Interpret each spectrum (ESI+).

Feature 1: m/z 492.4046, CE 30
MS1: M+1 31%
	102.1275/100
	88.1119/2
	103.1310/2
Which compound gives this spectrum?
Ion formula probably C30H54NO4+. Eluted at 1282 s.
Fragment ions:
- 102.1275 C6H16N+

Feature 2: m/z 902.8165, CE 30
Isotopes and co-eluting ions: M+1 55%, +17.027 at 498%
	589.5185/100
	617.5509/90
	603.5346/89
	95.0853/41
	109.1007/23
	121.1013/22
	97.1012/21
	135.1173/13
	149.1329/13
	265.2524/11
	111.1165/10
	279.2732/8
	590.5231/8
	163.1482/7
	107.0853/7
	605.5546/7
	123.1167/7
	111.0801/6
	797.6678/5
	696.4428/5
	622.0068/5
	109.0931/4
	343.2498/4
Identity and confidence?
Level 3: TG 54:3 | C57H104O6 | [M+NH4]+. Sum composition; the individual chains are not resolved. Eluted at 1283 s.
Fragment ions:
- 95.0853 C7H11+
- 97.1012 C7H13+
- 107.0853 C8H11+
- 109.1007 C8H13+
- 111.0801 C7H11O+
- 111.1165 C8H15+
- 121.1013 C9H13+
- 123.1167 C9H15+
- 135.1173 C10H15+
- 149.1329 C11H17+
- 163.1482 C12H19+
- 265.2524 C18H33O+
- 589.5185 C38H69O4+
- 603.5346 C39H71O4+
- 617.5509 C40H73O4+

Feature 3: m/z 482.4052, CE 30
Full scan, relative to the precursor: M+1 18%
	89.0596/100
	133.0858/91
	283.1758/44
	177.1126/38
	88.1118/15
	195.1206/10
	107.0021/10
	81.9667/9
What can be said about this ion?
Ion C25H56NO7+, likely [M+NH4]+ of C25H52O7; structure open. Class: Organooxygen compounds. Eluted at 1283 s.
Chance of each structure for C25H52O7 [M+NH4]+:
- CCCCCCCCCCCCCOCCOCCOCCOCCOCCOCCO (0.28)
- CCCCCCCCCCCC(C)OCCOCCOCCOCCOCCOCCO (in silico) (0.06)
- other (0.66)

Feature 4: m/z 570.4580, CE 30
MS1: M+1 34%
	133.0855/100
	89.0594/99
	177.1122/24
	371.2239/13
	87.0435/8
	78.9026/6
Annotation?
Ion C29H64NO9+, likely [M+NH4]+ of C29H60O9; structure open. Eluted at 1283 s.
Fragment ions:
- 87.0435 C4H7O2+
- 89.0594 C4H9O2+
- 133.0855 C6H13O3+
- 177.1122 C8H17O4+
Chance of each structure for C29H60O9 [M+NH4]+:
- CCCCCCCCCCCC(C)OCCOCCOCCOCCOCCOCCOCCOCCO (0.26)
- CCCCCCCCCCCCCOCCOCCOCCOCCOCCOCCOCCOCCO (0.14)
- CCCCCCCCCCC(CC)OCCOCCOCCOCCOCCOCCOCCOCCO (in silico) (0.04)
- CCCCCCC(CCCCCC)OCCOCCOCCOCCOCCOCCOCCOCCO (in silico) (0.03)
- other (0.53)

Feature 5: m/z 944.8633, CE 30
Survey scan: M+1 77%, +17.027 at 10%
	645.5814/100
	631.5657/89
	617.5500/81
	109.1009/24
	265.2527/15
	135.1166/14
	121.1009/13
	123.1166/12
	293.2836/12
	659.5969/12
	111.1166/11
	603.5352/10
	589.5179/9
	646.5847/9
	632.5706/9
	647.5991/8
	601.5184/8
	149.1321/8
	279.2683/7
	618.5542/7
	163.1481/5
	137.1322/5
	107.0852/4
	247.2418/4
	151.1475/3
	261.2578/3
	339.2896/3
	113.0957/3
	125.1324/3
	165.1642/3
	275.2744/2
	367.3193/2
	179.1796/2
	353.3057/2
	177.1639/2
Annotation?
[M+NH4]+ of TG 57:3, C60H110O6 (rule-based lipid annotation). Sum composition; the individual chains are not resolved. Eluted at 1284 s.
Fragment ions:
- 107.0852 C8H11+
- 109.1009 C8H13+
- 111.1166 C8H15+
- 121.1009 C9H13+
- 123.1166 C9H15+
- 135.1166 C10H15+
- 137.1322 C10H17+
- 149.1321 C11H17+
- 163.1481 C12H19+
- 247.2418 C18H31+
- 265.2527 C18H33O+
- 279.2683 C19H35O+
- 293.2836 C20H37O+
- 589.5179 C38H69O4+
- 601.5184 C39H69O4+
- 603.5352 C39H71O4+
- 617.5500 C40H73O4+
- 631.5657 C41H75O4+
- 645.5814 C42H77O4+
- 659.5969 C43H79O4+

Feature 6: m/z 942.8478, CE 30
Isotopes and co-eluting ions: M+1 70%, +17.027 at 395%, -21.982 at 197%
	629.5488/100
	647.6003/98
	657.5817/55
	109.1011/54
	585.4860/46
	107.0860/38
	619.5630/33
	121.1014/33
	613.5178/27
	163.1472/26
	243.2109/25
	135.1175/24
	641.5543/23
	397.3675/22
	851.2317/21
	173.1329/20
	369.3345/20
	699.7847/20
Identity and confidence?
Ion C60H112NO6+, likely [M+NH4]+ of C60H108O6; structure open. Eluted at 1284 s.
Fragment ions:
- 107.0860 C8H11+
- 109.1011 C8H13+
- 121.1014 C9H13+
- 135.1175 C10H15+
- 163.1472 C12H19+
- 173.1329 C13H17+
- 243.2109 C18H27+
- 397.3675 C25H49O3+
- 585.4860 C38H65O4+
- 613.5178 C40H69O4+
- 619.5630 C40H75O4+
- 629.5488 C41H73O4+
- 657.5817 C43H77O4+

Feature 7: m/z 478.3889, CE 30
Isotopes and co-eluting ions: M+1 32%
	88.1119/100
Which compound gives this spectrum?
Ion formula C29H52NO4+; adduct and structure open. Eluted at 1284 s.
Fragment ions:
- 88.1119 C5H14N+

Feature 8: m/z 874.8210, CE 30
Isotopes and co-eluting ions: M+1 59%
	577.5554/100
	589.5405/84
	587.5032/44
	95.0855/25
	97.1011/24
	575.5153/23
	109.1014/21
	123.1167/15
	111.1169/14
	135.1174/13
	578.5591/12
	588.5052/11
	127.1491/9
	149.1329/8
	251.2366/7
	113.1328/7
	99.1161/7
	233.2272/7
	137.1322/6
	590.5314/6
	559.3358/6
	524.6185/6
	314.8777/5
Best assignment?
Ion formula C56H108NO5+; adduct and structure open. Eluted at 1284 s.
Fragment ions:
- 95.0855 C7H11+
- 97.1011 C7H13+
- 99.1161 C7H15+
- 109.1014 C8H13+
- 111.1169 C8H15+
- 113.1328 C8H17+
- 123.1167 C9H15+
- 135.1174 C10H15+
- 137.1322 C10H17+
- 149.1329 C11H17+
- 251.2366 C17H31O+
- 577.5554 C38H73O3+
- 589.5405 C38H71NO3+•

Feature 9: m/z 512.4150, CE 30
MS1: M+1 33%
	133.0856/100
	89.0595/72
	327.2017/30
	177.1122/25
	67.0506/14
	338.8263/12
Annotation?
Ion C26H58NO8+, likely [M+NH4]+ of C26H54O8; structure open. Eluted at 1285 s.
Fragment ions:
- 89.0595 C4H9O2+
- 133.0856 C6H13O3+
- 177.1122 C8H17O4+
- 327.2017 C14H31O8+
Chance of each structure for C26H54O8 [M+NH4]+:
- Dodecylheptaglycol, CCCCCCCCCCCCOCCOCCOCCOCCOCCOCCOCCO (0.30)
- CCCCCCCCCCC(C)OCCOCCOCCOCCOCCOCCOCCO (in silico) (0.05)
- other (0.65)

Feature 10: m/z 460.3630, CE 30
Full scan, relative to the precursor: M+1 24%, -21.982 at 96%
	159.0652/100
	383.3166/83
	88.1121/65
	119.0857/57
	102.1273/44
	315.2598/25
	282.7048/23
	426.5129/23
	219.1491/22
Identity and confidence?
Ion formula C25H50NO6+; adduct and structure open. Eluted at 1285 s.
Fragment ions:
- 119.0857 C9H11+
- 159.0652 C7H11O4+

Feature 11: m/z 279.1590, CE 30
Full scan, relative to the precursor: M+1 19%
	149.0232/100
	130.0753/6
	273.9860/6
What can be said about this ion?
Ion formula C16H23O4+; adduct and structure open. Class: Benzene and substituted derivatives. Eluted at 1286 s.
Fragment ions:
- 149.0232 C8H5O3+
Chance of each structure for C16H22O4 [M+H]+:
- Dibutyl phthalate, CCCCOC(=O)c1ccccc1C(=O)OCCCC (0.26)
- Diisobutyl phthalate, CC(C)COC(=O)c1ccccc1C(=O)OCC(C)C (0.06)
- Octyl hydrogen phthalate, CCCCCCCCOC(=O)c1ccccc1C(=O)O (0.05)
- other (0.63)

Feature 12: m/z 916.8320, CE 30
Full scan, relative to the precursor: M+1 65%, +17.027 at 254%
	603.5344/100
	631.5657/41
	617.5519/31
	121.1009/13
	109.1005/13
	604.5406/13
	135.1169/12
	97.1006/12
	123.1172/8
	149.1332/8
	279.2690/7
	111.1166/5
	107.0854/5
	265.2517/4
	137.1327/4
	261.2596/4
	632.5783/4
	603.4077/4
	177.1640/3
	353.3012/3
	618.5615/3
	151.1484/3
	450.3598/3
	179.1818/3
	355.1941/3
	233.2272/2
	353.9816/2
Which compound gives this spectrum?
Lipid: TG 55:3 (C58H106O6, [M+NH4]+). Sum composition; the individual chains are not resolved. Eluted at 1287 s.
Fragment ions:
- 97.1006 C7H13+
- 107.0854 C8H11+
- 109.1005 C8H13+
- 111.1166 C8H15+
- 121.1009 C9H13+
- 123.1172 C9H15+
- 135.1169 C10H15+
- 137.1327 C10H17+
- 265.2517 C18H33O+
- 603.5344 C39H71O4+
- 631.5657 C41H75O4+

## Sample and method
Organism: Caenorhabditis elegans
Acquired on: Thermo Orbitrap ID-X Tribrid
Sample metadata: genotype: osm-8(dr170) ptr-23(dr180) double mutant; medium: NGM plates with OP50, 51 mM NaCl; time: day 1 adult; material: whole worms (day 1 adults); method: positive mode lipidomics, C18; chromatography: Reversed phase; Thermo Accucore Vanquish C18+ UHPLC (100 x 2.1mm, 1.5um)
Project: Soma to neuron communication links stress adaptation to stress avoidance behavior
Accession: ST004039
